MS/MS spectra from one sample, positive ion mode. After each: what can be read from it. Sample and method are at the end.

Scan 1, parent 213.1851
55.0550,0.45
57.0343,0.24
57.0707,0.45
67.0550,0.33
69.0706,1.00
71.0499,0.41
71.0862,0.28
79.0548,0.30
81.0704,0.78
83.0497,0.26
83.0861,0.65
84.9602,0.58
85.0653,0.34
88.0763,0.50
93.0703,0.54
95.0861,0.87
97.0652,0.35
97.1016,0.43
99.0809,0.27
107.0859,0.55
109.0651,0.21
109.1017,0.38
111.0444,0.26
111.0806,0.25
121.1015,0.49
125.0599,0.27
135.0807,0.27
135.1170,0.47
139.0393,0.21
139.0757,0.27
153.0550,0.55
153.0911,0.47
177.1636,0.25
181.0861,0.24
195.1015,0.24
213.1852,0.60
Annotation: C13H25O2+; most likely C13H24O2 as [M+H]+. No structure assigned. (p = 0.98). Eluted at 0.2 min.
Assigned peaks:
213.1852 precursor
177.1636 C13H21+
135.1170 C10H15+
111.0806 C7H11O+
109.1017 C8H13+
109.0651 C7H9O+
107.0859 C8H11+
99.0809 C6H11O+
97.1016 C7H13+
97.0652 C6H9O+
95.0861 C7H11+
93.0703 C7H9+
85.0653 C5H9O+
83.0861 C6H11+
83.0497 C5H7O+
81.0704 C6H9+
79.0548 C6H7+
71.0862 C5H11+
71.0499 C4H7O+
69.0706 C5H9+
67.0550 C5H7+
57.0707 C4H9+
57.0343 C3H5O+
55.0550 C4H7+

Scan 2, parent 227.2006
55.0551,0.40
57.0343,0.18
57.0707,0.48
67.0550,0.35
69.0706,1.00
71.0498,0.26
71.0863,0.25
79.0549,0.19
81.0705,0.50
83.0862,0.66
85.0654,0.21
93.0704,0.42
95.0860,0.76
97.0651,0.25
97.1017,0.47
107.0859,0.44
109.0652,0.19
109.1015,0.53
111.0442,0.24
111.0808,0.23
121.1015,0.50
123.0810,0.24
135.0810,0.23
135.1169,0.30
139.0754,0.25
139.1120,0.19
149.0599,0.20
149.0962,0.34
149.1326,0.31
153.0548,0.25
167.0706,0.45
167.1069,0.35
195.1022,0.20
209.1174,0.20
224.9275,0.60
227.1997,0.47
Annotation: C14H27O2+; most likely C14H26O2 as [M+H]+. No structure assigned. (p = 0.96). Eluted at 0.2 min.
Assigned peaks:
227.1997 precursor
149.1326 C11H17+
139.1120 C9H15O+
123.0810 C8H11O+
121.1015 C9H13+
111.0808 C7H11O+
109.1015 C8H13+
109.0652 C7H9O+
107.0859 C8H11+
97.1017 C7H13+
97.0651 C6H9O+
95.0860 C7H11+
93.0704 C7H9+
85.0654 C5H9O+
83.0862 C6H11+
81.0705 C6H9+
79.0549 C6H7+
71.0863 C5H11+
71.0498 C4H7O+
69.0706 C5H9+
67.0550 C5H7+
57.0707 C4H9+
57.0343 C3H5O+
55.0551 C4H7+

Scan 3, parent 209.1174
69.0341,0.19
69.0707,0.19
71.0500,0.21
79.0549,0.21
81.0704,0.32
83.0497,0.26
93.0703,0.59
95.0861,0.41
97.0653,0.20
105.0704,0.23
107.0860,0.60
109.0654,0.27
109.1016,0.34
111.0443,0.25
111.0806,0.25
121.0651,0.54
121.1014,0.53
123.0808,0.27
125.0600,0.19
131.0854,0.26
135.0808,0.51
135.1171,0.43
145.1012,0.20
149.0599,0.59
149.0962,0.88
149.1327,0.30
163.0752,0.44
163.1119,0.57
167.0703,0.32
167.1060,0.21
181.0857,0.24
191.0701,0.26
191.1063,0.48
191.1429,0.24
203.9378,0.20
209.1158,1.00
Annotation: No confident match or formula. Eluted at 0.3 min.

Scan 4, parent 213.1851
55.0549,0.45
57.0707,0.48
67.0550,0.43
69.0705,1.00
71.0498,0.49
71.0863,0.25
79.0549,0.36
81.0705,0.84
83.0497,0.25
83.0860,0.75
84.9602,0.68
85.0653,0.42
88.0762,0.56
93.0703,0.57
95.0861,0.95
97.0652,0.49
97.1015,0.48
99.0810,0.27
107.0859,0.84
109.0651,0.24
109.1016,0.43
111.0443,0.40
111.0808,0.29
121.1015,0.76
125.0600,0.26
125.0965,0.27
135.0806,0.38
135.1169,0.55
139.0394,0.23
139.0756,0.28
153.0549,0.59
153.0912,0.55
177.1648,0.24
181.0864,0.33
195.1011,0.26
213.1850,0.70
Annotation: C13H25O2+; most likely C13H24O2 as [M+H]+. No structure assigned. (p = 0.98). Eluted at 0.3 min.
Assigned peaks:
213.1850 precursor
177.1648 C13H21+
135.1169 C10H15+
125.0965 C8H13O+
111.0808 C7H11O+
109.1016 C8H13+
109.0651 C7H9O+
107.0859 C8H11+
99.0810 C6H11O+
97.1015 C7H13+
97.0652 C6H9O+
95.0861 C7H11+
93.0703 C7H9+
85.0653 C5H9O+
83.0860 C6H11+
83.0497 C5H7O+
81.0705 C6H9+
79.0549 C6H7+
71.0863 C5H11+
71.0498 C4H7O+
69.0705 C5H9+
67.0550 C5H7+
57.0707 C4H9+
55.0549 C4H7+

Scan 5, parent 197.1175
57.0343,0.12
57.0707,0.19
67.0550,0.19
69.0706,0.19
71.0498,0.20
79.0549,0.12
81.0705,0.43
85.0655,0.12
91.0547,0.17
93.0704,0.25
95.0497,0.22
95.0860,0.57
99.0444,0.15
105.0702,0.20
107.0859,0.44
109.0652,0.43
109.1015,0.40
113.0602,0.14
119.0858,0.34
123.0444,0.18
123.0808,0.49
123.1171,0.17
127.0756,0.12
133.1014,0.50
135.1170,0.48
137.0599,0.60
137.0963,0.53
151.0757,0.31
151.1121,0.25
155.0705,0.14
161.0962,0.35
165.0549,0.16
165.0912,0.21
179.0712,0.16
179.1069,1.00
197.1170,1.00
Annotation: C11H17O3+; most likely C11H16O3 as [M+H]+. No structure assigned. (p = 0.75). Eluted at 0.4 min.
Candidates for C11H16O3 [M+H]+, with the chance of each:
0.14 Loliolide, CC1(C)CC(O)CC2(C)OC(=O)C=C12
0.86 none of these
Assigned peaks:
197.1170 precursor
179.1069 C11H15O2+
165.0912 C10H13O2+
161.0962 C11H13O+
155.0705 C8H11O3+
151.1121 C10H15O+
151.0757 C9H11O2+
137.0963 C9H13O+
137.0599 C8H9O2+
135.1170 C10H15+
133.1014 C10H13+
127.0756 C7H11O2+
123.1171 C9H15+
123.0808 C8H11O+
123.0444 C7H7O2+
119.0858 C9H11+
113.0602 C6H9O2+
109.1015 C8H13+
109.0652 C7H9O+
107.0859 C8H11+
105.0702 C8H9+
99.0444 C5H7O2+
95.0860 C7H11+
95.0497 C6H7O+
93.0704 C7H9+
91.0547 C7H7+
85.0655 C5H9O+
81.0705 C6H9+
79.0549 C6H7+
71.0498 C4H7O+
69.0706 C5H9+
67.0550 C5H7+
57.0707 C4H9+
57.0343 C3H5O+

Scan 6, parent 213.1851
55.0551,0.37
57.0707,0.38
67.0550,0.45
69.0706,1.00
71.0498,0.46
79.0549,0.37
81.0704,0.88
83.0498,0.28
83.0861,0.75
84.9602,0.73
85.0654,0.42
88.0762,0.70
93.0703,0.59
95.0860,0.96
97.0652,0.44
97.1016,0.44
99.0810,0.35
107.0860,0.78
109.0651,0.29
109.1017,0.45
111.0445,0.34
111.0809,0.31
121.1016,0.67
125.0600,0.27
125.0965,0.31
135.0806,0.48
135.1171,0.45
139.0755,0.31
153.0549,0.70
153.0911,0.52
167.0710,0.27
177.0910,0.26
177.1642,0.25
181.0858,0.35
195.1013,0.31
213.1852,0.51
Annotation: C13H25O2+; most likely C13H24O2 as [M+H]+. No structure assigned. (p = 0.98). Eluted at 0.4 min.
Assigned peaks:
213.1852 precursor
177.1642 C13H21+
135.1171 C10H15+
125.0965 C8H13O+
111.0809 C7H11O+
109.1017 C8H13+
109.0651 C7H9O+
107.0860 C8H11+
99.0810 C6H11O+
97.1016 C7H13+
97.0652 C6H9O+
95.0860 C7H11+
93.0703 C7H9+
85.0654 C5H9O+
83.0861 C6H11+
83.0498 C5H7O+
81.0704 C6H9+
79.0549 C6H7+
71.0498 C4H7O+
69.0706 C5H9+
67.0550 C5H7+
57.0707 C4H9+
55.0551 C4H7+

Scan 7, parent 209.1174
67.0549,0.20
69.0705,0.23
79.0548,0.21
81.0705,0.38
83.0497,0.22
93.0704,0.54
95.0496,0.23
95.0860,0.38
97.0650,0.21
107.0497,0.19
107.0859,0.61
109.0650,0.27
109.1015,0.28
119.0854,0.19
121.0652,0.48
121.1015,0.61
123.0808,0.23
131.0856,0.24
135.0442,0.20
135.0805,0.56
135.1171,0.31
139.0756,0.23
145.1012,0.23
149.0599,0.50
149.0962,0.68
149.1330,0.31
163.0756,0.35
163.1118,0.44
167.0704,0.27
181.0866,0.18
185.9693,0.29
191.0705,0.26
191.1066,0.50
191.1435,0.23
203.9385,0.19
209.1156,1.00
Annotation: Unknown. Eluted at 0.4 min.

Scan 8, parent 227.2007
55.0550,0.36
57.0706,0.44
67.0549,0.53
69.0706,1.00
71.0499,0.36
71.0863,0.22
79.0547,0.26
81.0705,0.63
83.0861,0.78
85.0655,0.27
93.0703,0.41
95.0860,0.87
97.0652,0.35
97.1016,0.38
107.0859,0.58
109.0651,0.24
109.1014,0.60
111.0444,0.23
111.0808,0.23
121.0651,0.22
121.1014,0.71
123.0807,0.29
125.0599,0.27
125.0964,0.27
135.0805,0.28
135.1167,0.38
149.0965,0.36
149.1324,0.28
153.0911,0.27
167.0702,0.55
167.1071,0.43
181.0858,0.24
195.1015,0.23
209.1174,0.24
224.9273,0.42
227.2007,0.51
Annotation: C14H27O2+; most likely C14H26O2 as [M+H]+. No structure assigned. (p = 0.98). Eluted at 0.4 min.
Assigned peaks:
227.2007 precursor
149.1324 C11H17+
125.0964 C8H13O+
123.0807 C8H11O+
121.1014 C9H13+
111.0808 C7H11O+
109.1014 C8H13+
109.0651 C7H9O+
107.0859 C8H11+
97.1016 C7H13+
97.0652 C6H9O+
95.0860 C7H11+
93.0703 C7H9+
85.0655 C5H9O+
83.0861 C6H11+
81.0705 C6H9+
79.0547 C6H7+
71.0863 C5H11+
71.0499 C4H7O+
69.0706 C5H9+
67.0549 C5H7+
57.0706 C4H9+
55.0550 C4H7+

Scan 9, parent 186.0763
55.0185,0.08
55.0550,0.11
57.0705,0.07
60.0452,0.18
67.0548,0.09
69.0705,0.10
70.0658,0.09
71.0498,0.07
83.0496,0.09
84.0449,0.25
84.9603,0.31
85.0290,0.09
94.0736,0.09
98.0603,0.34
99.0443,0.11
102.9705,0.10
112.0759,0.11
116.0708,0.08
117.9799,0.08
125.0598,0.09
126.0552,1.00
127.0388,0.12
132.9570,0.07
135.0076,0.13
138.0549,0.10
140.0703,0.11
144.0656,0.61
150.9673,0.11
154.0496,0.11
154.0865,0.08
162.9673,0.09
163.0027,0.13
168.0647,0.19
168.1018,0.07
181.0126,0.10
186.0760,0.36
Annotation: Ion formula C8H12NO4+; adduct and structure open. (p = 0.99). Eluted at 0.5 min.
Assigned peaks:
186.0760 precursor
154.0496 C7H8NO3+
144.0656 C6H10NO3+
140.0703 C7H10NO2+
138.0549 C7H8NO2+
127.0388 C6H7O3+
126.0552 C6H8NO2+
125.0598 C7H9O2+
116.0708 C5H10NO2+
112.0759 C6H10NO+
99.0443 C5H7O2+
98.0603 C5H8NO+
85.0290 C4H5O2+
84.0449 C4H6NO+
83.0496 C5H7O+
71.0498 C4H7O+
70.0658 C4H8N+
69.0705 C5H9+
67.0548 C5H7+
60.0452 C2H6NO+
57.0705 C4H9+
55.0550 C4H7+
55.0185 C3H3O+

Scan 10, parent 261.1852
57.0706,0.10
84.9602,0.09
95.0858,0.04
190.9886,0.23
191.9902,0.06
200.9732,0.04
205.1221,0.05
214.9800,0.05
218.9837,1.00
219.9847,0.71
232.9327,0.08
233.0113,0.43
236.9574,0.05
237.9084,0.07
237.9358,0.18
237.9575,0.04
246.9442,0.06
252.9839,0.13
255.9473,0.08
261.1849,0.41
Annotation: Not annotated. Eluted at 0.6 min.

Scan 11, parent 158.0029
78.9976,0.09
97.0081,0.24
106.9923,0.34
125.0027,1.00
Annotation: Unknown. Eluted at 0.6 min.

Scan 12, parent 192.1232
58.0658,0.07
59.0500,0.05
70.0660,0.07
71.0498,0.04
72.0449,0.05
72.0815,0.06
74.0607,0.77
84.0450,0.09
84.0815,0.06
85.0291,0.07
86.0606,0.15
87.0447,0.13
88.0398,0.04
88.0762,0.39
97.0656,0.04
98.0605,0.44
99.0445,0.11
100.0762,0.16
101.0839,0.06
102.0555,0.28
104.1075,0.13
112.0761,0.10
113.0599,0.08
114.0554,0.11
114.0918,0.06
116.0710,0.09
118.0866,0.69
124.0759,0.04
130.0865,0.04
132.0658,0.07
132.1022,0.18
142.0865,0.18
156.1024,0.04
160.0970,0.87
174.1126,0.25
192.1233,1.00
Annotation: Ion formula C8H18NO4+; adduct and structure open. (p = 1.00). Eluted at 0.7 min.
Assigned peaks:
192.1233 precursor
174.1126 C8H16NO3+
160.0970 C7H14NO3+
156.1024 C8H14NO2+
142.0865 C7H12NO2+
132.1022 C6H14NO2+
132.0658 C5H10NO3+
130.0865 C6H12NO2+
124.0759 C7H10NO+
118.0866 C5H12NO2+
116.0710 C5H10NO2+
114.0918 C6H12NO+
114.0554 C5H8NO2+
113.0599 C6H9O2+
112.0761 C6H10NO+
104.1075 C5H14NO+
102.0555 C4H8NO2+
100.0762 C5H10NO+
99.0445 C5H7O2+
98.0605 C5H8NO+
97.0656 C6H9O+
88.0762 C4H10NO+
88.0398 C3H6NO2+
87.0447 C4H7O2+
86.0606 C4H8NO+
85.0291 C4H5O2+
84.0815 C5H10N+
84.0450 C4H6NO+
74.0607 C3H8NO+
72.0815 C4H10N+
72.0449 C3H6NO+
71.0498 C4H7O+
70.0660 C4H8N+
59.0500 C3H7O+
58.0658 C3H8N+

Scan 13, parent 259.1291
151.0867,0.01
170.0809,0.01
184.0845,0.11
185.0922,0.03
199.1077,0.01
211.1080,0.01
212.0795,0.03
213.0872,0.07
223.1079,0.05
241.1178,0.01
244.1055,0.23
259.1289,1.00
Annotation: C11H19N2O5+; most likely C11H18N2O5 as [M+H]+. No structure assigned. (p = 1.00). Eluted at 0.7 min.
Candidates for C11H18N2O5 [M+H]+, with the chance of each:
0.29 aplysiapalythine C, CN=C1CC(O)(CO)CC(NCC(=O)O)=C1OC
0.06 COC1=C(NC=C(O)CO)CC(O)(CO)CC1=N (in silico)
0.65 none of these
Assigned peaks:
259.1289 precursor
244.1055 C10H16N2O5+•
223.1079 C11H15N2O3+
213.0872 C9H13N2O4+
212.0795 C9H12N2O4+•
211.1080 C10H15N2O3+
199.1077 C9H15N2O3+
185.0922 C8H13N2O3+
184.0845 C8H12N2O3+•
170.0809 C8H12NO3+
151.0867 C8H11N2O+

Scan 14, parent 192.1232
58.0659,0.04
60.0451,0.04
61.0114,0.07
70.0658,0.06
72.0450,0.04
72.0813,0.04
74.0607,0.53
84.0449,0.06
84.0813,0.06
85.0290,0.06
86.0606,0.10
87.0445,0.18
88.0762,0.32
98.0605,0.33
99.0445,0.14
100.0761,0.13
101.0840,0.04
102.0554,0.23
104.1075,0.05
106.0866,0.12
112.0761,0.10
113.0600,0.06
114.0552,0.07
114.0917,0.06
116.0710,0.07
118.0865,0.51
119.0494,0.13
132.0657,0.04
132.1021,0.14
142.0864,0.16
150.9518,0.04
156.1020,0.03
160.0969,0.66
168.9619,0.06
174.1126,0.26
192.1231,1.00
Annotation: C8H18NO4+; most likely C8H17NO4 as [M+H]+. No structure assigned. (p = 0.89). Eluted at 0.8 min.
Assigned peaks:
192.1231 precursor
174.1126 C8H16NO3+
160.0969 C7H14NO3+
156.1020 C8H14NO2+
142.0864 C7H12NO2+
132.1021 C6H14NO2+
132.0657 C5H10NO3+
118.0865 C5H12NO2+
116.0710 C5H10NO2+
114.0917 C6H12NO+
114.0552 C5H8NO2+
113.0600 C6H9O2+
112.0761 C6H10NO+
106.0866 C4H12NO2+
104.1075 C5H14NO+
102.0554 C4H8NO2+
100.0761 C5H10NO+
99.0445 C5H7O2+
98.0605 C5H8NO+
88.0762 C4H10NO+
87.0445 C4H7O2+
86.0606 C4H8NO+
85.0290 C4H5O2+
84.0813 C5H10N+
84.0449 C4H6NO+
74.0607 C3H8NO+
72.0813 C4H10N+
72.0450 C3H6NO+
70.0658 C4H8N+
60.0451 C2H6NO+
58.0659 C3H8N+

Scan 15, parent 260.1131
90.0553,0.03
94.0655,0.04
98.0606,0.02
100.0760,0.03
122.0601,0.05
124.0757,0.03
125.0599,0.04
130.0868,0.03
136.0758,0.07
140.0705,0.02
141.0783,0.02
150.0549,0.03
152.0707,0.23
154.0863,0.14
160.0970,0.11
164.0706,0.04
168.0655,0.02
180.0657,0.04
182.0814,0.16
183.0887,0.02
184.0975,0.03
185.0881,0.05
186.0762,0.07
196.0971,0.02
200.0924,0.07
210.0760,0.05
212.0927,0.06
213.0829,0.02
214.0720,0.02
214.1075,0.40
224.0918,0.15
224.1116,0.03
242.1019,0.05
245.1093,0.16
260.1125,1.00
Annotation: C11H18NO6+; most likely C11H17NO6 as [M+H]+. No structure assigned. (p = 0.96). Eluted at 0.8 min.
Assigned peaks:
260.1125 precursor
224.0918 C11H14NO4+
214.1075 C10H16NO4+
214.0720 C9H12NO5+
212.0927 C10H14NO4+
210.0760 C10H12NO4+
200.0924 C9H14NO4+
196.0971 C10H14NO3+
186.0762 C8H12NO4+
184.0975 C9H14NO3+
182.0814 C9H12NO3+
180.0657 C9H10NO3+
168.0655 C8H10NO3+
164.0706 C9H10NO2+
160.0970 C7H14NO3+
154.0863 C8H12NO2+
152.0707 C8H10NO2+
150.0549 C8H8NO2+
140.0705 C7H10NO2+
136.0758 C8H10NO+
130.0868 C6H12NO2+
125.0599 C7H9O2+
124.0757 C7H10NO+
122.0601 C7H8NO+
100.0760 C5H10NO+
98.0606 C5H8NO+
94.0655 C6H8N+
90.0553 C3H8NO2+

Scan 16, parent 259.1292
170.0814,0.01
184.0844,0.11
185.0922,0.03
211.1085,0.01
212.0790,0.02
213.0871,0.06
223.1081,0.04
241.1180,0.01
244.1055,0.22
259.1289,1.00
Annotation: C11H19N2O5+; most likely C11H18N2O5 as [M+H]+. No structure assigned. (p = 1.00). Eluted at 0.8 min.
Candidates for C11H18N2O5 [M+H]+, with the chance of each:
0.29 aplysiapalythine C, CN=C1CC(O)(CO)CC(NCC(=O)O)=C1OC
0.06 COC1=C(NC=C(O)CO)CC(O)(CO)CC1=N (in silico)
0.65 none of these
Assigned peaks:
259.1289 precursor
244.1055 C10H16N2O5+•
223.1081 C11H15N2O3+
213.0871 C9H13N2O4+
212.0790 C9H12N2O4+•
211.1085 C10H15N2O3+
185.0922 C8H13N2O3+
184.0844 C8H12N2O3+•
170.0814 C8H12NO3+

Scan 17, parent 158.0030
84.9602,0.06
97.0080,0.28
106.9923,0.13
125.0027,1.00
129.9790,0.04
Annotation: Unassigned. Eluted at 0.8 min.

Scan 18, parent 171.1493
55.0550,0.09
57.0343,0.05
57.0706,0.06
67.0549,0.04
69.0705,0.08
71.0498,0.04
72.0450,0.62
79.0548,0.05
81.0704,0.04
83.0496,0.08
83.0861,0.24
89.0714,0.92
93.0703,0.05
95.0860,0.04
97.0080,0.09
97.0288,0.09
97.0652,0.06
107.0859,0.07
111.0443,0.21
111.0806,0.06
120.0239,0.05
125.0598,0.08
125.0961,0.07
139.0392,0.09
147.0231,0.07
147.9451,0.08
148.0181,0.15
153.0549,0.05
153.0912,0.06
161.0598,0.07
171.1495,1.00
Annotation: C9H19N2O+; most likely C9H18N2O as [M+H]+. No structure assigned. (p = 0.95). Eluted at 0.8 min.
Assigned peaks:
171.1495 precursor
125.0961 C8H13O+
111.0806 C7H11O+
107.0859 C8H11+
97.0652 C6H9O+
95.0860 C7H11+
93.0703 C7H9+
89.0714 C3H9N2O+
83.0861 C6H11+
83.0496 C5H7O+
81.0704 C6H9+
79.0548 C6H7+
72.0450 C3H6NO+
71.0498 C4H7O+
69.0705 C5H9+
67.0549 C5H7+
57.0706 C4H9+
57.0343 C3H5O+
55.0550 C4H7+

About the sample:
Source given for the study: environmental samples
Extract: PPL solid-phase extraction
Method: laboratory 7
Material: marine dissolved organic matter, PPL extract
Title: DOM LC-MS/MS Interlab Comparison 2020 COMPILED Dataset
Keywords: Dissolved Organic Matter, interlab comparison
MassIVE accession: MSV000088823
